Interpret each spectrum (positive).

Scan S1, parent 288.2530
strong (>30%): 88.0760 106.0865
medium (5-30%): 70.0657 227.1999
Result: Lauryl diethanolamide, CCCCCCCCCCCC(=O)N(CCO)CCO or a close isomer (C16H33NO3, [M+H]+). Likely class: Fatty Acyls. (p = 0.99). Retention time: 4.8 min.
Fragment ions: 227.1999 C14H27O2+ loss of C2H7NO; 106.0865 C4H12NO2+; 88.0760 C4H10NO+; 70.0657 C4H8N+
Chance of each structure for C16H33NO3 [M+H]+: Lauryl diethanolamide, CCCCCCCCCCCC(=O)N(CCO)CCO (16%); other (84%)

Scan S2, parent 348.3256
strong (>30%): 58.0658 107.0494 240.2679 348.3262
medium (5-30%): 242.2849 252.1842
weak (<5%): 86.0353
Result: Composition C23H42NO+; not identified further. (p = 0.99). Retention time: 4.9 min.
Fragment ions: 348.3262 C23H42NO+ precursor; 242.2849 C16H36N+; 240.2679 C16H34N+; 107.0494 C7H7O+; 58.0658 C3H8N+
Chance of each structure for C23H42NO [M]+: CCCCCCCCCCCCCC[N+](C)(C)Cc1cccc(O)c1 (in silico) (8%); CCCCCCCCCCCCCC[N+](C)(C)C(O)c1ccccc1 (in silico) (4%); other (88%)

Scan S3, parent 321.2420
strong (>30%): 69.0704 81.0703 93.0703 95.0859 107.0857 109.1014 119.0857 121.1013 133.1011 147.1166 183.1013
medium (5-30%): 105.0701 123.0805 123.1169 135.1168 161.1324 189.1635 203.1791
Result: Composition C20H33O3+; not identified further. (p = 1.00). Retention time: 5.4 min.
Fragment ions: 203.1791 C15H23+; 189.1635 C14H21+; 183.1013 C10H15O3+; 161.1324 C12H17+; 147.1166 C11H15+; 135.1168 C10H15+; 133.1011 C10H13+; 123.1169 C9H15+; 123.0805 C8H11O+; 121.1013 C9H13+; 119.0857 C9H11+; 109.1014 C8H13+; 107.0857 C8H11+; 105.0701 C8H9+; 95.0859 C7H11+; 93.0703 C7H9+; 81.0703 C6H9+; 69.0704 C5H9+

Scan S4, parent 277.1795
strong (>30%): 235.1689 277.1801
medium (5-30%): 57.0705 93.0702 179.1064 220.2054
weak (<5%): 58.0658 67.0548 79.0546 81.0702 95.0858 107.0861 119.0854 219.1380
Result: Composition C17H25O3+; not identified further. (p = 1.00). Retention time: 5.6 min.
Fragment ions: 277.1801 C17H25O3+ precursor; 235.1689 C15H23O2+ loss of C2H2O; 179.1064 C11H15O2+ loss of C6H10O; 107.0861 C8H11+; 93.0702 C7H9+; 81.0702 C6H9+; 79.0546 C6H7+; 67.0548 C5H7+; 57.0705 C4H9+

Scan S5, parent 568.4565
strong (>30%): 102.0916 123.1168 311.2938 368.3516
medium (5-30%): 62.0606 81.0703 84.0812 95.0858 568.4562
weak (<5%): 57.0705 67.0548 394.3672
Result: Composition C33H62NO6+; not identified further. (p = 0.99). Retention time: 5.6 min.
Fragment ions: 568.4562 C33H62NO6+ precursor; 394.3672 C25H48NO2+; 368.3516 C23H46NO2+; 311.2938 C20H39O2+; 123.1168 C9H15+; 102.0916 C5H12NO+; 95.0858 C7H11+; 84.0812 C5H10N+; 81.0703 C6H9+; 62.0606 C2H8NO+; 57.0705 C4H9+

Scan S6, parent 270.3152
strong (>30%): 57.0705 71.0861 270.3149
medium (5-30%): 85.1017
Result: Composition C18H40N+; not identified further. Likely class: Organonitrogen compounds. (p = 1.00). Retention time: 5.5 min.
Fragment ions: 270.3149 C18H40N+ precursor; 85.1017 C6H13+; 71.0861 C5H11+; 57.0705 C4H9+

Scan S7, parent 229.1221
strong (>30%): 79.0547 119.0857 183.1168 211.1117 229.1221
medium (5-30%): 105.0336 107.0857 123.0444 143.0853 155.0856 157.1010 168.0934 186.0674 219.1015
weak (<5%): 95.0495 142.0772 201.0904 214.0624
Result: Composition C15H17O2+; not identified further. (p = 1.00). Retention time: 4.9 min.
Fragment ions: 229.1221 C15H17O2+ precursor; 211.1117 C15H15O+ loss of H2O; 201.0904 C13H13O2+ loss of C2H4; 183.1168 C14H15+ loss of CH2O2; 168.0934 C13H12+•; 157.1010 C12H13+ loss of C3H4O2; 155.0856 C12H11+ loss of C3H6O2; 143.0853 C11H11+ loss of C4H6O2; 123.0444 C7H7O2+; 119.0857 C9H11+; 107.0857 C8H11+; 105.0336 C7H5O+; 95.0495 C6H7O+; 79.0547 C6H7+

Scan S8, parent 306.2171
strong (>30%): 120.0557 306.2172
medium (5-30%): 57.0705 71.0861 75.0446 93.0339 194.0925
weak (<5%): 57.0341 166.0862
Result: C17H28N3O2+; most likely C17H27N3O2 as [M+H]+. No structure assigned. (p = 0.97). Retention time: 5.4 min.
Fragment ions: 306.2172 C17H28N3O2+ precursor; 194.0925 C9H12N3O2+; 120.0557 C6H6N3+; 93.0339 C6H5O+; 75.0446 C3H7O2+; 71.0861 C5H11+; 57.0705 C4H9+
Chance of each structure for C17H27N3O2 [M+H]+: CCCCC(CC)COCC(O)Cn1nnc2ccccc21 (in silico) (15%); other (85%)

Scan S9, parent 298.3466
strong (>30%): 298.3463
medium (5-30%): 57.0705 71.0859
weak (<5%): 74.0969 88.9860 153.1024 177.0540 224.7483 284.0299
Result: Composition C20H44N+; not identified further. (p = 1.00). Retention time: 5.5 min.
Fragment ions: 298.3463 C20H44N+ precursor; 74.0969 C4H12N+; 71.0859 C5H11+; 57.0705 C4H9+

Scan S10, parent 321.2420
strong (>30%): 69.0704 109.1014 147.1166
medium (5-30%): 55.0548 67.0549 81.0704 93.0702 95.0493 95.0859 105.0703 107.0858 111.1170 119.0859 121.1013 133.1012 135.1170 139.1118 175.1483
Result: Composition C20H33O3+; not identified further. (p = 1.00). Retention time: 4.9 min.
Fragment ions: 175.1483 C13H19+; 147.1166 C11H15+; 139.1118 C9H15O+; 135.1170 C10H15+; 133.1012 C10H13+; 121.1013 C9H13+; 119.0859 C9H11+; 111.1170 C8H15+; 109.1014 C8H13+; 107.0858 C8H11+; 105.0703 C8H9+; 95.0859 C7H11+; 95.0493 C6H7O+; 93.0702 C7H9+; 81.0704 C6H9+; 69.0704 C5H9+; 67.0549 C5H7+; 55.0548 C4H7+

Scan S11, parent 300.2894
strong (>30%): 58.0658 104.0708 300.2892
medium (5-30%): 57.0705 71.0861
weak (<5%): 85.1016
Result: Composition C18H38NO2+; not identified further. (p = 1.00). Retention time: 4.9 min.
Fragment ions: 300.2892 C18H38NO2+ precursor; 104.0708 C4H10NO2+; 85.1016 C6H13+; 71.0861 C5H11+; 58.0658 C3H8N+; 57.0705 C4H9+
Chance of each structure: laurcetium, CCCCCCCCCCCC[N+](C)(C)CC(=O)OCC as [M]+ (6%); carboxymethyl-dimethyl-tetradecylazanium, CCCCCCCCCCCCCC[N+](C)(C)CC(=O)O as [M+H]+ (4%); other (90%)

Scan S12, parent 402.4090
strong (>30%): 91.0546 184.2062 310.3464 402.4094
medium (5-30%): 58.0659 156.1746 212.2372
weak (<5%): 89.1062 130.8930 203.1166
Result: Composition C28H52N+; not identified further. Likely class: Benzene and substituted derivatives. (p = 1.00). Retention time: 5.5 min.
Fragment ions: 402.4094 C28H52N+ precursor; 310.3464 C21H44N+ loss of C7H8; 212.2372 C14H30N+; 184.2062 C12H26N+; 156.1746 C10H22N+; 91.0546 C7H7+; 58.0659 C3H8N+

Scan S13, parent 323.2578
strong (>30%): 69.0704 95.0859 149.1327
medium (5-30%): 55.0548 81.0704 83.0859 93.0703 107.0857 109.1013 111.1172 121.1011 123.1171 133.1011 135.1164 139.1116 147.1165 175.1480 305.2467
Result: Composition C20H35O3+; not identified further. (p = 0.98). Retention time: 4.9 min.
Fragment ions: 305.2467 C20H33O2+ loss of H2O; 175.1480 C13H19+; 149.1327 C11H17+; 147.1165 C11H15+; 139.1116 C9H15O+; 135.1164 C10H15+; 133.1011 C10H13+; 123.1171 C9H15+; 121.1011 C9H13+; 111.1172 C8H15+; 109.1013 C8H13+; 107.0857 C8H11+; 95.0859 C7H11+; 93.0703 C7H9+; 83.0859 C6H11+; 81.0704 C6H9+; 69.0704 C5H9+; 55.0548 C4H7+

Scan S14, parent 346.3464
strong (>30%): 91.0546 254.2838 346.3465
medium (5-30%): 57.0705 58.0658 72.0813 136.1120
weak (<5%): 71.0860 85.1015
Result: Composition C24H44N+; not identified further. Likely class: Benzene and substituted derivatives. (p = 1.00). Retention time: 5.3 min.
Fragment ions: 346.3465 C24H44N+ precursor; 254.2838 C17H36N+ loss of C7H8; 136.1120 C9H14N+; 91.0546 C7H7+; 72.0813 C4H10N+; 71.0860 C5H11+; 58.0658 C3H8N+; 57.0705 C4H9+
Chance of each structure: benzyl-dimethyl-pentadecylazanium, CCCCCCCCCCCCCCC[N+](C)(C)Cc1ccccc1 as [M]+ (39%); N-benzylheptadecan-1-amine, CCCCCCCCCCCCCCCCCNCc1ccccc1 as [M+H]+ (10%); N-benzyl-N-methylhexadecan-1-amine, CCCCCCCCCCCCCCCCN(C)Cc1ccccc1 as [M+H]+ (3%); other (48%)

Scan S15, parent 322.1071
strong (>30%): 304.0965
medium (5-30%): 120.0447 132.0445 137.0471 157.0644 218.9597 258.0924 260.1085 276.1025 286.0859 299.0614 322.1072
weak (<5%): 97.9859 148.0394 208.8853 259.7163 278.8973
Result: Composition C19H16NO4+; not identified further. (p = 1.00). Retention time: 5.0 min.
Fragment ions: 322.1072 C19H16NO4+ precursor; 304.0965 C19H14NO3+ loss of H2O; 286.0859 C19H12NO2+ loss of 2 H2O; 276.1025 C18H14NO2+ loss of CH2O2; 258.0924 C18H12NO+ loss of CH2O2 + H2O; 157.0644 C11H9O+; 148.0394 C8H6NO2+; 137.0471 C7H7NO2+•; 132.0445 C8H6NO+; 120.0447 C7H6NO+

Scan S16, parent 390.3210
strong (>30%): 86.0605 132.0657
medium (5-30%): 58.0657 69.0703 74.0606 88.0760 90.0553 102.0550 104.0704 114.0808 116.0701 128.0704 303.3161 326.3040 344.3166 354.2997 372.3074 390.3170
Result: C21H44NO5+; most likely C21H43NO5 as [M+H]+. No structure assigned. (p = 0.96). Retention time: 4.9 min.
Fragment ions: 390.3170 C21H44NO5+ precursor; 354.2997 C21H40NO3+ loss of 2 H2O; 344.3166 C20H42NO3+ loss of CH2O2; 132.0657 C5H10NO3+; 128.0704 C6H10NO2+; 116.0701 C5H10NO2+; 104.0704 C4H10NO2+; 102.0550 C4H8NO2+; 90.0553 C3H8NO2+; 88.0760 C4H10NO+; 86.0605 C4H8NO+; 74.0606 C3H8NO+; 69.0703 C5H9+; 58.0657 C3H8N+
Chance of each structure for C21H43NO5 [M+H]+: CCCCCCCCCCCCCCC(O)C(O)C(CO)NC(C)C(=O)O (in silico) (18%); other (82%)

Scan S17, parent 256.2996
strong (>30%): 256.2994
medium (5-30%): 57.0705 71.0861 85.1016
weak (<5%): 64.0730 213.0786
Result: Composition C17H38N+; not identified further. Likely class: Organonitrogen compounds. (p = 1.00). Retention time: 5.0 min.
Fragment ions: 256.2994 C17H38N+ precursor; 85.1016 C6H13+; 71.0861 C5H11+; 57.0705 C4H9+

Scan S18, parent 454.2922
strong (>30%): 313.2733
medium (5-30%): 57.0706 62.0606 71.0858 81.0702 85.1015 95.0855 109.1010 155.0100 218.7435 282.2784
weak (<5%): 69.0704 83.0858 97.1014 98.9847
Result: lysophosphatidylethanolamine; LPE 16:0; C21H44NO7P; [M+H]+. The spectrum gives chain length, not branching or attachment site. Retention time: 5.3 min.
Fragment ions: 313.2733 C19H37O3+; 282.2784 C18H36NO+; 155.0100 C3H8O5P+; 109.1010 C8H13+; 97.1014 C7H13+; 95.0855 C7H11+; 85.1015 C6H13+; 81.0702 C6H9+; 71.0858 C5H11+; 69.0704 C5H9+; 62.0606 C2H8NO+; 57.0706 C4H9+

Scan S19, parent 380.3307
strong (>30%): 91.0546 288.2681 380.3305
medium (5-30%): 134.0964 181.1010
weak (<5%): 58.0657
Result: Composition C27H42N+; not identified further. Likely class: Benzene and substituted derivatives. (p = 1.00). Retention time: 5.3 min.
Fragment ions: 380.3305 C27H42N+ precursor; 288.2681 C20H34N+ loss of C7H8; 181.1010 C14H13+; 134.0964 C9H12N+; 91.0546 C7H7+

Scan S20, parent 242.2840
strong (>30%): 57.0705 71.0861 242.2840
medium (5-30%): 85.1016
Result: Composition C16H36N+; not identified further. Likely class: Organonitrogen compounds. (p = 1.00). Retention time: 5.0 min.
Fragment ions: 242.2840 C16H36N+ precursor; 85.1016 C6H13+; 71.0861 C5H11+; 57.0705 C4H9+

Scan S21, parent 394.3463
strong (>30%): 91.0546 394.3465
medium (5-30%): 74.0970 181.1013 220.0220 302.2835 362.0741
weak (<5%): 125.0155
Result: Composition C28H44N+; not identified further. Likely class: Benzene and substituted derivatives. (p = 1.00). Retention time: 5.5 min.
Fragment ions: 394.3465 C28H44N+ precursor; 302.2835 C21H36N+ loss of C7H8; 181.1013 C14H13+; 91.0546 C7H7+; 74.0970 C4H12N+
Chance of each structure for C28H43N [M+H]+: N,N-dibenzyltetradecan-1-amine, CCCCCCCCCCCCCCN(Cc1ccccc1)Cc1ccccc1 (12%); other (88%)

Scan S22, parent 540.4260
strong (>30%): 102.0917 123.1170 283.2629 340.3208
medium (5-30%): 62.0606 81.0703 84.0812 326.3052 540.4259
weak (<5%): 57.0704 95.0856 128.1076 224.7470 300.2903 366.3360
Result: C31H58NO6+; most likely C31H57NO6 as [M+H]+. No structure assigned. Likely class: Fatty Acyls. (p = 0.96). Retention time: 5.4 min.
Fragment ions: 540.4259 C31H58NO6+ precursor; 366.3360 C23H44NO2+; 340.3208 C21H42NO2+; 326.3052 C20H40NO2+; 300.2903 C18H38NO2+; 283.2629 C18H35O2+; 123.1170 C9H15+; 102.0917 C5H12NO+; 84.0812 C5H10N+; 81.0703 C6H9+; 62.0606 C2H8NO+; 57.0704 C4H9+
Chance of each structure for C31H57NO6 [M+H]+: CCCCCCCCCCCCCCCC(=O)OCCN1C(C)(C)CC(OC(=O)CCC(=O)O)CC1(C)C (in silico) (23%); other (77%)

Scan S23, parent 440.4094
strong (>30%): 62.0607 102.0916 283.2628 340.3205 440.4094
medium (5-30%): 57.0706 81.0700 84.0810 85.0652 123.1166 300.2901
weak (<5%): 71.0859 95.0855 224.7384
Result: C27H54NO3+; most likely C27H53NO3 as [M+H]+. No structure assigned. Likely class: Fatty Acyls. (p = 0.98). Retention time: 5.3 min.
Fragment ions: 440.4094 C27H54NO3+ precursor; 340.3205 C21H42NO2+; 300.2901 C18H38NO2+; 283.2628 C18H35O2+; 123.1166 C9H15+; 102.0916 C5H12NO+; 95.0855 C7H11+; 85.0652 C5H9O+; 84.0810 C5H10N+; 81.0700 C6H9+; 62.0607 C2H8NO+; 57.0706 C4H9+
Chance of each structure for C27H53NO3 [M+H]+: CCCCCCCCCCCCCCCC(=O)OCCN1C(C)(C)CC(O)CC1(C)C (in silico) (20%); other (80%)

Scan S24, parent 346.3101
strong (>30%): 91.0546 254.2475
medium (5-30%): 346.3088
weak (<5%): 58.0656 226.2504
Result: C23H40NO+; most likely C23H40NO as [M]+. No structure assigned. Likely class: Benzene and substituted derivatives. (p = 0.95). Retention time: 5.0 min.
Fragment ions: 346.3088 C23H40NO+ precursor; 254.2475 C16H32NO+ loss of C7H8; 91.0546 C7H7+; 58.0656 C3H8N+
Chance of each structure for C23H40NO [M]+: CC(=O)CCCCCCCCCCCC[N+](C)(C)Cc1ccccc1 (30%); other (70%)

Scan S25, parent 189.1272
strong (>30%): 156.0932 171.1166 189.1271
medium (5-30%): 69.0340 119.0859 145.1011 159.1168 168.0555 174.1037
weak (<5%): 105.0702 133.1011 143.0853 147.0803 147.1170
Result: Composition C13H17O+; not identified further. (p = 1.00). Retention time: 4.9 min.
Fragment ions: 189.1271 C13H17O+ precursor; 171.1166 C13H15+ loss of H2O; 159.1168 C12H15+ loss of CH2O; 156.0932 C12H12+•; 147.1170 C11H15+ loss of C2H2O; 147.0803 C10H11O+ loss of C3H6; 145.1011 C11H13+ loss of C2H4O; 143.0853 C11H11+ loss of C2H6O; 119.0859 C9H11+ loss of C4H6O; 69.0340 C4H5O+

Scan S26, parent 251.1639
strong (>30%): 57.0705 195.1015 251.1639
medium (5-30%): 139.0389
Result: 3,5-Di-Tert-Butyl-4-Hydroxybenzoic Acid, C15H22O3, [M+H]+, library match (level 2). SMILES CC(C)(C)c1cc(C(=O)O)cc(C(C)(C)C)c1O Isomers are not excluded. Retention time: 5.0 min.
Fragment ions: 251.1639 C15H23O3+ precursor; 195.1015 C11H15O3+ loss of C4H8; 139.0389 C7H7O3+; 57.0705 C4H9+

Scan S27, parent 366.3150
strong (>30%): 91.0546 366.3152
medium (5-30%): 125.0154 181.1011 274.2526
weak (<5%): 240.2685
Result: Tentative composition C26H40N+. (p = 0.73). Retention time: 5.3 min.
Fragment ions: 366.3152 C26H40N+ precursor; 274.2526 C19H32N+ loss of C7H8; 240.2685 C16H34N+; 181.1011 C14H13+; 91.0546 C7H7+

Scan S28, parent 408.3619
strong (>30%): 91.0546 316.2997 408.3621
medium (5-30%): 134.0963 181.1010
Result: C29H46N+; most likely C29H46N as [M]+. No structure assigned. Likely class: Benzene and substituted derivatives. (p = 0.95). Retention time: 5.4 min.
Fragment ions: 408.3621 C29H46N+ precursor; 316.2997 C22H38N+ loss of C7H8; 181.1010 C14H13+; 134.0963 C9H12N+; 91.0546 C7H7+
Chance of each structure for C29H46N [M]+: CCCCCCCCCCCCCC[N+](C)(Cc1ccccc1)Cc1ccccc1 (in silico) (17%); other (83%)

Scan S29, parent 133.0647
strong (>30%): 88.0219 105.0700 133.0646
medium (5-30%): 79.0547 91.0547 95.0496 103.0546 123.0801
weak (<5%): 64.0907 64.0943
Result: Composition C9H9O+; not identified further. (p = 1.00). Retention time: 4.8 min.
Fragment ions: 133.0646 C9H9O+ precursor; 105.0700 C8H9+ loss of CO; 103.0546 C8H7+ loss of CH2O; 95.0496 C6H7O+ loss of C3H2; 91.0547 C7H7+ loss of C2H2O; 79.0547 C6H7+ loss of C3H2O

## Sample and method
Sample origin: Streptomyces sp.
Mass spectrometer: Q Exactive HF
Title: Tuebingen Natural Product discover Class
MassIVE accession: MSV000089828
